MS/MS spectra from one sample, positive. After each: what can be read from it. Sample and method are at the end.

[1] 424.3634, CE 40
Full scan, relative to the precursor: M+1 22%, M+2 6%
{"ions": [[78.9136, 6.2], [88.1130, 100.0], [89.0607, 21.0], [99.9760, 6.3], [148.0100, 5.5], [152.1987, 6.3], [239.1497, 15.5, "C10H23O6+"], [301.8022, 13.3]]}
Result: Composition C22H50NO6+; not identified further. Eluted at 584 s.

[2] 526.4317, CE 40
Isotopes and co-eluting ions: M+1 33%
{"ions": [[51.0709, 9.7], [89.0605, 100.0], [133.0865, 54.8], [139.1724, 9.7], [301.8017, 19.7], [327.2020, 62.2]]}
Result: Likely formula C27H56O8 ([M+NH4]+, ion C27H60NO8+). Likely class: Organooxygen compounds. Eluted at 580 s.
Ranked candidates for C27H56O8 [M+NH4]+: CCCCCCCCCCCCCOCCOCCOCCOCCOCCOCCOCCO 19% | CCCCCCCCCCCC(C)OCCOCCOCCOCCOCCOCCOCCO (in silico) 10% | none of these 71%

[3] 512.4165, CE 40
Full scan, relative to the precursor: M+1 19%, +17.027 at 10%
{"ions": [[53.0741, 14.8], [89.0606, 100.0, "C4H9O2+"], [133.0867, 72.1, "C6H13O3+"], [301.8047, 27.5], [327.2020, 72.3]]}
Result: Likely formula C26H54O8 ([M+NH4]+, ion C26H58NO8+). Eluted at 585 s.
Ranked candidates for C26H54O8 [M+NH4]+: Dodecylheptaglycol, CCCCCCCCCCCCOCCOCCOCCOCCOCCOCCOCCO 48% | none of these 52%

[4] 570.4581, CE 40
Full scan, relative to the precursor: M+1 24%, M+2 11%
{"ions": [[67.9355, 20.9], [89.0605, 100.0, "C4H9O2+"], [102.1286, 19.0], [133.0869, 63.6, "C6H13O3+"], [148.1146, 19.2], [177.1132, 37.0, "C8H17O4+"], [198.0783, 18.0, "C9H12NO4+"], [301.7766, 26.4], [371.2282, 46.5]]}
Result: Likely formula C29H60O9 ([M+NH4]+, ion C29H64NO9+). Eluted at 586 s.
Ranked candidates for C29H60O9 [M+NH4]+: CCCCCCCCCCCC(C)OCCOCCOCCOCCOCCOCCOCCOCCO 26% | CCCCCCCCCCCCCOCCOCCOCCOCCOCCOCCOCCOCCO 14% | CCCCCCCCCCC(CC)OCCOCCOCCOCCOCCOCCOCCOCCO (in silico) 4% | CCCCCCC(CCCCCC)OCCOCCOCCOCCOCCOCCOCCOCCO (in silico) 3% | none of these 53%

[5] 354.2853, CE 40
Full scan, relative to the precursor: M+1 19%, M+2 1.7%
{"ions": [[55.0553, 5.0, "C4H7+"], [57.0710, 4.7, "C4H9+"], [59.0501, 35.2, "C3H7O+"], [72.0818, 5.7], [87.0449, 12.2, "C4H7O2+"], [101.0967, 2.6], [103.0761, 100.0, "C5H11O2+"], [119.0709, 3.3], [163.1336, 3.0], [175.1339, 4.7, "C9H19O3+"], [301.8004, 5.7]]}
Result: Likely formula C17H36O6 ([M+NH4]+, ion C17H40NO6+). Eluted at 588 s.
Ranked candidates for C17H36O6 [M+NH4]+: CCCCOCCOCCOCOCCOCCOCCCC 38% | none of these 62%

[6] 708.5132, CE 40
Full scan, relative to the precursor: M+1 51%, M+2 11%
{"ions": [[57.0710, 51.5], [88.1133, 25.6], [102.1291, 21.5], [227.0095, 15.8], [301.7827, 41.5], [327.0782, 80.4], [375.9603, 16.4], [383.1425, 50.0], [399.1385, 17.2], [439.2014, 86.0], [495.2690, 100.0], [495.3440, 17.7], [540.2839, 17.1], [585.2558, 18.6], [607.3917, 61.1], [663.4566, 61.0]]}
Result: Unassigned. Eluted at 587 s.

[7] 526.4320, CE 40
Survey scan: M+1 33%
{"ions": [[89.0606, 100.0], [133.0864, 63.9], [177.1131, 22.6], [244.0440, 11.9], [301.7808, 21.5], [327.2037, 63.6, "C14H31O8+"], [333.7786, 14.4], [333.9193, 12.7]]}
Result: Likely formula C27H56O8 ([M+NH4]+, ion C27H60NO8+). Eluted at 590 s.
Ranked candidates for C27H56O8 [M+NH4]+: CCCCCCCCCCCCCOCCOCCOCCOCCOCCOCCOCCO 19% | CCCCCCCCCCCC(C)OCCOCCOCCOCCOCCOCCOCCO (in silico) 10% | none of these 71%

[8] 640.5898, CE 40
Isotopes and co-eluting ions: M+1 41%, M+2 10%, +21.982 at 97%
{"ions": [[55.0553, 28.8, "C4H7+"], [57.0711, 50.0, "C4H9+"], [67.0553, 36.9, "C5H7+"], [69.0709, 51.9, "C5H9+"], [71.0868, 27.9, "C5H11+"], [81.0710, 36.6, "C6H9+"], [83.0867, 24.3, "C6H11+"], [85.1021, 23.7, "C6H13+"], [95.0867, 32.1, "C7H11+"], [97.1021, 29.7, "C7H13+"], [102.1287, 41.9], [240.9107, 18.3], [301.7866, 20.8], [339.2907, 49.7, "C21H39O3+"], [341.3074, 84.4, "C21H41O3+"], [387.2301, 20.0], [605.5556, 100.0, "C39H73O4+"], [621.5962, 17.3]]}
Result: Composition C39H78NO5+; not identified further. Eluted at 590 s.

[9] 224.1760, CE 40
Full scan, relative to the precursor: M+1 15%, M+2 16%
{"ions": [[75.8719, 3.2], [80.9489, 5.3], [95.0613, 8.5, "C5H7N2+"], [96.0692, 9.5], [107.9683, 3.2], [109.0769, 6.2, "C6H9N2+"], [129.0622, 2.7], [179.1552, 12.2, "C11H19N2+"], [207.1497, 70.6, "C12H19N2O+"], [224.1764, 100.0, "C12H22N3O+ (precursor)"]]}
Result: Composition C12H22N3O+; not identified further. Eluted at 591 s.

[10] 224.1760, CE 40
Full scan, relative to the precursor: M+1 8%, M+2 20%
{"ions": [[80.9489, 6.7], [86.0218, 2.6], [95.0610, 4.6, "C5H7N2+"], [96.0690, 12.6], [109.0767, 3.2, "C6H9N2+"], [179.1545, 14.7, "C11H19N2+"], [207.1497, 71.7, "C12H19N2O+"], [224.1765, 100.0, "C12H22N3O+ (precursor)"]]}
Result: Composition C12H22N3O+; not identified further. Eluted at 581 s.

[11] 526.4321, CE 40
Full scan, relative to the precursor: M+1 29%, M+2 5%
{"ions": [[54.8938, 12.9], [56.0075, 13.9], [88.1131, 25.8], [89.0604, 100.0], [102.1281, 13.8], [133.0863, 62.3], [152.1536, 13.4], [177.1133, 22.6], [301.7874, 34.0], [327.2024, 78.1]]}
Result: Composition C27H60NO8+; not identified further. Likely class: Organooxygen compounds. Eluted at 585 s.

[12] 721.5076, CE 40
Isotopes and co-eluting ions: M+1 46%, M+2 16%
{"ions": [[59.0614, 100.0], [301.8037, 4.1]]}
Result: No confident match or formula. Eluted at 587 s.

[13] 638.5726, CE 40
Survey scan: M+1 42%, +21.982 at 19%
{"ions": [[55.0553, 12.1, "C4H7+"], [57.0346, 6.5, "C3H5O+"], [57.0711, 8.8, "C4H9+"], [60.0818, 7.8], [66.0680, 4.0], [67.0554, 16.1, "C5H7+"], [69.0711, 15.9, "C5H9+"], [74.0973, 8.3], [79.0553, 7.3, "C6H7+"], [81.0710, 13.1, "C6H9+"], [83.0867, 9.6, "C6H11+"], [92.9345, 4.3], [93.0707, 7.6, "C7H9+"], [95.0867, 13.5, "C7H11+"], [97.1021, 7.8, "C7H13+"], [102.1284, 100.0], [109.1026, 6.2, "C8H13+"], [149.1340, 5.2, "C11H17+"], [161.8756, 4.4], [163.9931, 4.8], [282.2809, 13.9, "C18H36NO+"], [301.7720, 7.0], [301.8057, 9.8], [310.3116, 5.6, "C20H40NO+"], [337.2755, 6.5, "C21H37O3+"], [339.2910, 41.2, "C21H39O3+"], [341.3030, 8.2], [370.7081, 4.8], [537.5299, 5.2], [603.5363, 44.5]]}
Result: Composition C39H76NO5+; not identified further. Eluted at 589 s.

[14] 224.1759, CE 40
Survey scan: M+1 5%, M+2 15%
{"ions": [[80.9488, 4.4], [95.0610, 8.3, "C5H7N2+"], [96.0690, 14.4], [109.0765, 4.8, "C6H9N2+"], [119.1242, 2.5], [179.1546, 12.7, "C11H19N2+"], [207.1497, 70.7, "C12H19N2O+"], [224.1761, 100.0, "C12H22N3O+ (precursor)"]]}
Result: Composition C12H22N3O+; not identified further. Eluted at 586 s.

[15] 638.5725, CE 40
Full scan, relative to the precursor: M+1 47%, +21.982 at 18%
{"ions": [[55.0553, 11.7, "C4H7+"], [56.9916, 3.6], [57.0709, 7.1, "C4H9+"], [60.0817, 8.2], [67.0552, 8.1, "C5H7+"], [69.0708, 16.1, "C5H9+"], [81.0707, 15.8, "C6H9+"], [83.0864, 16.3, "C6H11+"], [85.1020, 4.0], [95.0862, 12.0, "C7H11+"], [97.1019, 6.5, "C7H13+"], [102.1285, 100.0], [109.1019, 4.0, "C8H13+"], [281.2971, 4.8], [282.2805, 11.2, "C18H36NO+"], [301.7853, 17.7], [339.2894, 36.6], [341.3084, 9.0, "C21H41O3+"], [603.5392, 26.1, "C39H71O4+"]]}
Result: Composition C39H76NO5+; not identified further. Eluted at 580 s.

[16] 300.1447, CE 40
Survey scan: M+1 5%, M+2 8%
{"ions": [[73.0285, 2.3, "C3H5O2+"], [93.0580, 8.7, "C6H7N+•"], [106.0657, 35.4, "C7H8N+"], [169.7899, 2.8], [232.0926, 4.0], [282.1356, 4.1, "C14H20NO5+"], [283.1757, 4.1], [300.1451, 100.0, "C14H22NO6+ (precursor)"]]}
Result: Formula C14H21NO6 ([M+H]+), rings plus double bonds: 5. No structure assigned. Eluted at 586 s.

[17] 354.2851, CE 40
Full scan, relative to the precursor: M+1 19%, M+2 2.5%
{"ions": [[55.0554, 3.0], [57.0708, 8.2, "C4H9+"], [59.0501, 40.0, "C3H7O+"], [72.0817, 5.7], [83.0864, 2.1], [87.0447, 14.6, "C4H7O2+"], [90.0921, 2.1], [101.0968, 3.4], [103.0760, 100.0, "C5H11O2+"], [119.0704, 4.1, "C5H11O3+"], [175.1337, 4.0, "C9H19O3+"], [301.7941, 7.0]]}
Result: Likely formula C17H36O6 ([M+NH4]+, ion C17H40NO6+). Eluted at 584 s.
Ranked candidates for C17H36O6 [M+NH4]+: CCCCOCCOCCOCOCCOCCOCCCC 38% | none of these 62%

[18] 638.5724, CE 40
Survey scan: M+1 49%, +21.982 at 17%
{"ions": [[55.0553, 13.7, "C4H7+"], [57.0709, 9.5, "C4H9+"], [60.0819, 7.3], [67.0553, 9.7, "C5H7+"], [69.0710, 15.4, "C5H9+"], [71.0866, 4.7, "C5H11+"], [74.0975, 6.7], [79.0552, 6.0, "C6H7+"], [81.0709, 14.2, "C6H9+"], [83.0867, 12.0, "C6H11+"], [85.1025, 5.3, "C6H13+"], [88.1134, 5.3], [93.0704, 4.7, "C7H9+"], [95.0866, 15.5, "C7H11+"], [97.1021, 4.4, "C7H13+"], [102.1285, 100.0], [121.1017, 5.9, "C9H13+"], [282.2799, 13.5], [301.8028, 11.3], [339.2898, 37.9], [341.3053, 7.2], [603.5378, 22.2, "C39H71O4+"]]}
Result: Composition C39H76NO5+; not identified further. Eluted at 585 s.

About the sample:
Instrument: Thermo Q Exactive HF hybrid Orbitrap
Run type: blank
Project: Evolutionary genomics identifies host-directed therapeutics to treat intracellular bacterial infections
